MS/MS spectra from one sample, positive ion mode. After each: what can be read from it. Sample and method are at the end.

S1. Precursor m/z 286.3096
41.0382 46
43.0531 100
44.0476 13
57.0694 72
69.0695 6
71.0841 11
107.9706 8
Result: Ion formula C18H40NO+; adduct and structure open. Confidence 0.93. RT 7.3 min.
Peak assignments: 41.0382 C3H5+; 43.0531 C3H7+; 57.0694 C4H9+; 69.0695 C5H9+

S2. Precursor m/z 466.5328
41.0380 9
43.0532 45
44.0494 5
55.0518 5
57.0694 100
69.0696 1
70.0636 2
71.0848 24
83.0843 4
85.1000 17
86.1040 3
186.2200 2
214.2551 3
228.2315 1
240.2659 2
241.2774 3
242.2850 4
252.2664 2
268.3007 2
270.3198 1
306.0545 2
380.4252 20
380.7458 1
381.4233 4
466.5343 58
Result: Ion formula C32H68N+; adduct and structure open. Class: Organonitrogen compounds. Confidence 1.00. RT 7.3 min.
Peak assignments: 41.0380 C3H5+; 43.0532 C3H7+; 44.0494 C2H6N+; 57.0694 C4H9+; 71.0848 C5H11+; 83.0843 C6H11+; 85.1000 C6H13+; 242.2850 C16H36N+; 380.4252 C26H54N+; 466.5343 C32H68N+ precursor

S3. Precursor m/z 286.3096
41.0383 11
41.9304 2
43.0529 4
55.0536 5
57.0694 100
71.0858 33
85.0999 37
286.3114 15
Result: Ion formula C18H40NO+; adduct and structure open. Confidence 1.00. RT 7.3 min.
Peak assignments: 41.0383 C3H5+; 55.0536 C4H7+; 57.0694 C4H9+; 71.0858 C5H11+; 286.3114 C18H40NO+ precursor

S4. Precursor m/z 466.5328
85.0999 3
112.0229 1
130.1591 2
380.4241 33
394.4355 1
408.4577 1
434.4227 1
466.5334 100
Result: Ion formula C32H68N+; adduct and structure open. Class: Organonitrogen compounds. Confidence 0.95. RT 7.4 min.
Chance of each structure for C32H68N [M]+: trihexyl(tetradecyl)azanium, CCCCCCCCCCCCCC[N+](CCCCCC)(CCCCCC)CCCCCC: 12%; didecyl(dihexyl)azanium, CCCCCCCCCC[N+](CCCCCC)(CCCCCC)CCCCCCCCCC: 3%; not listed: 85%
Peak assignments: 130.1591 C8H20N+; 380.4241 C26H54N+; 466.5334 C32H68N+ precursor

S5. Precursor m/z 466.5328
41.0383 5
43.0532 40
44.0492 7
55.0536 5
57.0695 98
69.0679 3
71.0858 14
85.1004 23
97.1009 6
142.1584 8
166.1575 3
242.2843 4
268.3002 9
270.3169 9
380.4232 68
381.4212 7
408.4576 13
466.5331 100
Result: Ion formula C32H68N+; adduct and structure open. Class: Organonitrogen compounds. Confidence 1.00. RT 7.4 min.
Peak assignments: 41.0383 C3H5+; 43.0532 C3H7+; 44.0492 C2H6N+; 55.0536 C4H7+; 57.0695 C4H9+; 71.0858 C5H11+; 85.1004 C6H13+; 97.1009 C7H13+; 142.1584 C9H20N+; 268.3002 C18H38N+; 270.3169 C18H40N+; 380.4232 C26H54N+; 408.4576 C28H58N+; 466.5331 C32H68N+ precursor

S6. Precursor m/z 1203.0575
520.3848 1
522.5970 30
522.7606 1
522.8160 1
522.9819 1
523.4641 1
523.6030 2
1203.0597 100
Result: No annotation. RT 7.4 min.

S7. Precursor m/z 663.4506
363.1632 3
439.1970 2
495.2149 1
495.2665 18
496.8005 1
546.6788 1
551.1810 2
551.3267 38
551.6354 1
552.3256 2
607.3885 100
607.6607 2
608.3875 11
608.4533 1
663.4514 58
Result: Tentative: Tris(2,4-di-tert-butylphenyl)phosphate (C42H63O4P, [M+H]+), CC(C)(C)c1ccc(OP(=O)(Oc2ccc(C(C)(C)C)cc2C(C)(C)C)Oc2ccc(C(C)(C)C)cc2C(C)(C)C)c(C(C)(C)C)c1, or a close isomer. RT 7.5 min.
Peak assignments: 495.2665 C30H40O4P+; 551.3267 C34H48O4P+; 607.3885 C38H56O4P+; 663.4514 C42H64O4P+ precursor

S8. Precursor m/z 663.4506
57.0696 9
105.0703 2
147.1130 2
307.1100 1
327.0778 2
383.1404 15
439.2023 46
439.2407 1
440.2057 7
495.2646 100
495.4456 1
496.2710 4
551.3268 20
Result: Not annotated. RT 7.5 min.

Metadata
Source: Phaeobacter piscinae
Instrument: 6540 Q-TOF LC/MS
Sample: genome: PRJNA266107; genotype: wild type; strain: S26; time: 72 h
Title: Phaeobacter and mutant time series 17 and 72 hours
